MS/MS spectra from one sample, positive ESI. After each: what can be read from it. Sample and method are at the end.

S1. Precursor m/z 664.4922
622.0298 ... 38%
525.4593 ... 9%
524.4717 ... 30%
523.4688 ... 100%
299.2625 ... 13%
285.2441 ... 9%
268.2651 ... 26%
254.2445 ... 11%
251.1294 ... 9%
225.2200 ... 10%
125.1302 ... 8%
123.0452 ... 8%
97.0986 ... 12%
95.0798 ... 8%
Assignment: phosphatidylethanolamine; PE 30:0; C35H70NO8P; [M+H]+. RT = 453 s.
Assigned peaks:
  285.2441 = C17H33O3+
  268.2651 = C17H34NO+
  251.1294 = C14H19O4+
  225.2200 = C15H29O+
  123.0452 = C7H7O2+

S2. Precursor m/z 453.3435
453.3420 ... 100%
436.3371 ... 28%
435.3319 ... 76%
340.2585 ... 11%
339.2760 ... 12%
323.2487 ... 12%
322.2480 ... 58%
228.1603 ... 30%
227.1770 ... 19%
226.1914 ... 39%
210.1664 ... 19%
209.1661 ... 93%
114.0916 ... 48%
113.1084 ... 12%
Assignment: The ion is C24H45N4O4+. Class: Lactams. (p = 0.99). RT = 183 s.
Assigned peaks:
  453.3420 = C24H45N4O4+ precursor
  435.3319 = C24H43N4O3+ loss of H2O
  340.2585 = C18H34N3O3+
  339.2760 = C18H35N4O2+
  322.2480 = C18H32N3O2+
  228.1603 = C12H22NO3+
  227.1770 = C12H23N2O2+
  226.1914 = C12H24N3O+
  209.1661 = C12H21N2O+
  114.0916 = C6H12NO+
  113.1084 = C6H13N2+

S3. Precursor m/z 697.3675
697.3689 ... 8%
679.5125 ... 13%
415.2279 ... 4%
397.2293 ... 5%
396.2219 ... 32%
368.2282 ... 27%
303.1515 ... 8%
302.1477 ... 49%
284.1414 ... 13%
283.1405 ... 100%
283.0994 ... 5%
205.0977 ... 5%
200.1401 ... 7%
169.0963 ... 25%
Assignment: Ion C34H49N8O8+, likely [M+H]+ of C34H48N8O8; structure open. Class: Polypeptides. (p = 0.96). RT = 208 s.
Structure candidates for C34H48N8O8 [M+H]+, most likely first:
  CCC(C)C(NC(=O)C(CC(N)=O)NC(=O)C(C)NC(=O)C1CCCN1)C(=O)N1CCCC1C(=O)NC(Cc1c[nH]c2ccccc12)C(=O)O (in silico) (17%)
  other (83%)
Assigned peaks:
  697.3689 = C34H49N8O8+ precursor
  302.1477 = C11H20N5O5+
  205.0977 = C11H13N2O2+
  200.1401 = C9H18N3O2+

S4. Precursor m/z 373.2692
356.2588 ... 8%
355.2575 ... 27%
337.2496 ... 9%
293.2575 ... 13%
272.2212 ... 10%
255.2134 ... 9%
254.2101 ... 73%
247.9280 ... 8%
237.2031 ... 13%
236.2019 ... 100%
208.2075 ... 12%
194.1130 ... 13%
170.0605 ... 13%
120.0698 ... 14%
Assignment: Best ion formula, uncertain: C19H37N2O5+. (p = 0.58). RT = 205 s.
Assigned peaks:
  355.2575 = C19H35N2O4+ loss of H2O
  337.2496 = C19H33N2O3+ loss of 2 H2O
  293.2575 = C18H33N2O+ loss of CH4O4
  272.2212 = C15H30NO3+
  254.2101 = C15H28NO2+
  236.2019 = C15H26NO+
  208.2075 = C14H26N+
  170.0605 = C11H8NO+

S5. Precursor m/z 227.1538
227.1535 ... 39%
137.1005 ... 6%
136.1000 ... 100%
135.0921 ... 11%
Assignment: Ion C15H19N2+, likely [M+H]+ of C15H18N2; structure open. (p = 0.97). RT = 291 s.
Structure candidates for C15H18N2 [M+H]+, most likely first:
  2,3,5-trimethyl-6-(2-phenylethyl)pyrazine, Cc1nc(C)c(CCc2ccccc2)nc1C (35%)
  other (65%)
Assigned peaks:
  227.1535 = C15H19N2+ precursor
  135.0921 = C8H11N2+ loss of C7H8

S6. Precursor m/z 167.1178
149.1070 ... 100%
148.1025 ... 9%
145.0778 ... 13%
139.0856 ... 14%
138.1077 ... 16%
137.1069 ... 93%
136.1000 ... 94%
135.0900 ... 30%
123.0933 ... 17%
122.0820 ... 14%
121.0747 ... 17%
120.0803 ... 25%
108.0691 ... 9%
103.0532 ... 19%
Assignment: Ion C9H15N2O+, likely [M+H]+ of C9H14N2O; structure open. Class: Diazines. (p = 0.96). RT = 66 s.
Structure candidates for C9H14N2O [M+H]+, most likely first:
  2-(3,5,6-trimethylpyrazin-2-yl)ethanol, Cc1nc(C)c(CCO)nc1C (18%)
  other (82%)
Assigned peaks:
  149.1070 = C9H13N2+ loss of H2O
  139.0856 = C7H11N2O+ loss of C2H4
  137.1069 = C8H13N2+ loss of CH2O
  123.0933 = C7H11N2+ loss of C2H4O
  120.0803 = C8H10N+ loss of CH5NO
  103.0532 = C8H7+ loss of CH8N2O

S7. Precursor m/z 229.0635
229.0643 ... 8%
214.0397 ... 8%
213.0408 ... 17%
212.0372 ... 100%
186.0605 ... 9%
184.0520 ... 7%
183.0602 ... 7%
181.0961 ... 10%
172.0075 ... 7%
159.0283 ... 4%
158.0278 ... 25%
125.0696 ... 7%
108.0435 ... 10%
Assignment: Ion C9H13N2O3S+, likely [M+H]+ of C9H12N2O3S; structure open. (p = 0.90). RT = 116 s.
Assigned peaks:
  229.0643 = C9H13N2O3S+ precursor
  212.0372 = C9H10NO3S+ loss of NH3
  186.0605 = C8H12NO2S+ loss of HNCO
  183.0602 = C8H11N2OS+ loss of CH2O2
  181.0961 = C9H13N2O2+ loss of OS
  172.0075 = C6H6NO3S+ loss of C3H7N
  158.0278 = C6H8NO2S+ loss of C3H5NO
  108.0435 = C6H6NO+

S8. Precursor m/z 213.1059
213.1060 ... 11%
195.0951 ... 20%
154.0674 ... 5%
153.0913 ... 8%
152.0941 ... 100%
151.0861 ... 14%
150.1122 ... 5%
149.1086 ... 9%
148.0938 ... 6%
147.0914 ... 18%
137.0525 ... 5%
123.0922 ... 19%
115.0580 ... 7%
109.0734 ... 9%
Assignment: Ion C10H17N2OS+, likely [M+H]+ of C10H16N2OS; structure open. Class: Diazines. (p = 0.93). RT = 186 s.
Assigned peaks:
  213.1060 = C10H17N2OS+ precursor
  195.0951 = C10H15N2S+ loss of H2O
  151.0861 = C8H11N2O+ loss of C2H6S
  149.1086 = C9H13N2+ loss of CH4OS
  147.0914 = C9H11N2+ loss of CH6OS
  123.0922 = C7H11N2+ loss of C3H6OS
  115.0580 = C6H11S+ loss of C4H6N2O

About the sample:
Organism: Bacillus subtilis
Acquired on: maXis
Strain: EA-CB0015
Genotype: morphotype T
Data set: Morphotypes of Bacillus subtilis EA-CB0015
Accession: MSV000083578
